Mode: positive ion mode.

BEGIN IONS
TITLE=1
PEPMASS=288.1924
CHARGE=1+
72.082 37 C4H10N+
84.082 10 C5H10N+
86.098 13 C5H12N+
110.071 8 C5H8N3+
129.103 100 C6H13N2O+
130.123 9 C7H16NO+
132.103 7 C6H14NO2+
156.080 7 C11H10N+
168.080 8
170.097 19 C12H12N+
END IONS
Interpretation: Likely formula C13H25N3O4 ([M+H]+, ion C13H26N3O4+). Retention time: 2.7 min.

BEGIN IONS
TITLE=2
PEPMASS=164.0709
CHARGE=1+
91.055 39 C7H7+
94.066 45 C6H8N+
104.050 34 C7H6N+
117.058 17
118.066 49 C8H8N+
119.049 17 C8H7O+
122.060 96 C7H8NO+
136.076 12 C8H10NO+
146.060 31 C9H8NO+
164.071 100 precursor
END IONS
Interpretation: Composition C9H10NO2+; not identified further. Retention time: 3.1 min.

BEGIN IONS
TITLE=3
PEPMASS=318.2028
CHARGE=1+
72.083 11 C4H10N+
86.097 19 C5H12N+
87.055 5 C3H7N2O+
110.071 7 C5H8N3+
114.092 19 C6H12NO+
129.103 5 C6H13N2O+
159.113 100 C7H15N2O2+
160.117 8
173.129 16 C8H17N2O2+
195.091 5
END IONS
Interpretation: Likely formula C14H27N3O5 ([M+H]+, ion C14H28N3O5+). Class: Carboxylic acids and derivatives. Retention time: 2.7 min.
Possible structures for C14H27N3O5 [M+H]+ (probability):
  Ser-Val-Leu, CC(C)CC(NC(=O)C(NC(=O)C(N)CO)C(C)C)C(=O)O 0.14
  Ser-Val-Ile, CCC(C)C(NC(=O)C(NC(=O)C(N)CO)C(C)C)C(=O)O 0.07
  not listed 0.79

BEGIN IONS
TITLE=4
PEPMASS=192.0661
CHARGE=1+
91.055 12 C7H7+
117.058 7
118.065 12 C8H8N+
128.050 5 C9H6N+
133.053 7
135.045 4
146.060 100 C9H8NO+
147.064 9
END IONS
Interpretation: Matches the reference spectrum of 5-hydroxyindole-3-acetic acid. Formula C10H9NO3, ion [M+H]+, structure O=C(O)Cc1c[nH]c2ccc(O)cc12. Class: Organoheterocyclic compounds / Indoles and derivatives. Retention time: 2.6 min.

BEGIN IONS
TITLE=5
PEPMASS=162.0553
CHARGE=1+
89.039 38 C7H5+
106.066 9 C7H8N+
107.050 13 C7H7O+
116.050 100 C8H6N+
117.055 11
133.052 7
134.060 24 C8H8NO+
144.045 68 C9H6NO+
145.048 11
162.055 38 precursor
END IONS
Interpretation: Composition C9H8NO2+; not identified further. Retention time: 2.2 min.

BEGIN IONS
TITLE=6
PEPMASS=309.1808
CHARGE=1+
98.061 14 C5H8NO+
107.050 66 C7H7O+
116.070 15 C5H10NO2+
120.081 13 C8H10N+
126.092 23 C7H12NO+
129.102 15 C6H13N2O+
149.060 16 C9H9O2+
206.118 100 C12H16NO2+
207.122 13
292.155 65 C16H22NO4+
END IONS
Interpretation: Composition C16H25N2O4+; not identified further. Retention time: 2.6 min.
Possible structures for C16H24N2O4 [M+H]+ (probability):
  NCCCN(CCCC(=O)O)C(=O)CCc1ccc(O)cc1 (in silico) 0.15
  not listed 0.85

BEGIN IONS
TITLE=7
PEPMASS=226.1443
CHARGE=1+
81.072 19 C6H9+
93.069 32 C7H9+
107.086 26 C8H11+
109.102 57 C8H13+
121.102 100 C9H13+
131.088 19
135.118 22 C10H15+
145.102 21 C11H13+
149.096 23 C10H13O+
163.112 41 C11H15O+
END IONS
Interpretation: Composition C12H20NO3+; not identified further. Retention time: 3.2 min.

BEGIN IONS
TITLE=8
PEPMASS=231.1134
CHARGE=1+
130.067 11 C9H8N+ indolylmethyl (quinolinium)
143.073 30
144.079 13
146.061 12 C9H8NO+
154.065 8 C11H8N+
156.080 10 C11H10N+
157.088 10
158.097 100 C11H12N+
159.098 7
168.081 26 C12H10N+
END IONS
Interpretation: [M+H]+ of Tetrahydroharman-3-carboxylic acid (C13H14N2O2); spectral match. c12ccccc1[nH]c1c2CC(C(=O)O)NC1C Regioisomers cannot be ruled out by MS2. Retention time: 2.4 min.

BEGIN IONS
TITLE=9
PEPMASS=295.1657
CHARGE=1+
91.055 18 C7H7+
119.050 23 C8H7O+
136.076 100 C8H10NO+
137.079 7
END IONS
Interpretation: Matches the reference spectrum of H-Tyr-Leu-OH. Formula C15H22N2O4, ion [M+H]+, structure CC(C)CC(NC(=O)C(N)Cc1ccc(O)cc1)C(=O)O. The spectrum does not separate it from H-Tyr-Ile-OH (CCC(C)C(NC(=O)C(N)Cc1ccc(O)cc1)C(=O)O). Retention time: 2.6 min.

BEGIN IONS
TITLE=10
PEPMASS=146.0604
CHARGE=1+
91.055 14 C7H7+
101.040 7 C8H5+
117.058 11
128.050 100 C9H6N+
129.047 16
146.060 22 precursor
END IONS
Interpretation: Composition C9H8NO+; not identified further. Class: Isoquinolines and derivatives. Retention time: 2.8 min.

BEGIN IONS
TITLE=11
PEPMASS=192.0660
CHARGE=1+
118.066 6 C8H8N+
128.050 84 C9H6N+
129.052 7
132.044 9 C8H6NO+
146.061 100 C9H8NO+
147.063 6
END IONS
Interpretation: Putatively (2-oxo-2,3-dihydro-1H-indol-3-yl)acetic acid (C10H9NO3, [M+H]+): c12ccccc1NC(=O)C2CC(=O)O Ambiguous: 2-oxo-1,2,3,4-tetrahydroquinoline-4-carboxylic acid (O=C1CC(C(=O)O)c2ccccc2N1) fits too. Belongs to Organoheterocyclic compounds > Indoles and derivatives. Retention time: 2.8 min.

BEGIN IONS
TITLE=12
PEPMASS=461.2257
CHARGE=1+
86.097 29 C5H12N+
102.056 51 C4H8NO2+
132.102 39 C6H14NO2+
155.081 20 C7H11N2O2+
173.092 100 C7H13N2O3+
197.130 39 C10H17N2O2+
201.087 62 C8H13N2O4+
215.142 21
231.098 31 C9H15N2O5+
243.135 84 C11H19N2O4+
END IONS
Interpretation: Likely formula C19H32N4O9 ([M+H]+, ion C19H33N4O9+). Class: Polypeptides. Retention time: 2.4 min.

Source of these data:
Species: Mus musculus
MS platform: maXis
Study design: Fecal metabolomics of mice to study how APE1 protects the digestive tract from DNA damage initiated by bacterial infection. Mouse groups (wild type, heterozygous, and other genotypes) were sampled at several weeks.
Preparation in this study: Fecal samples extracted with methanol; C18 reversed-phase UHPLC, Bruker maXis Impact, positive polarity LC-MS/MS.
Sample: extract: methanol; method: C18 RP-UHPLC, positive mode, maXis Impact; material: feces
Title: SEED Mouse Fecal
Tags: mouse, fecal, SEED
Accession: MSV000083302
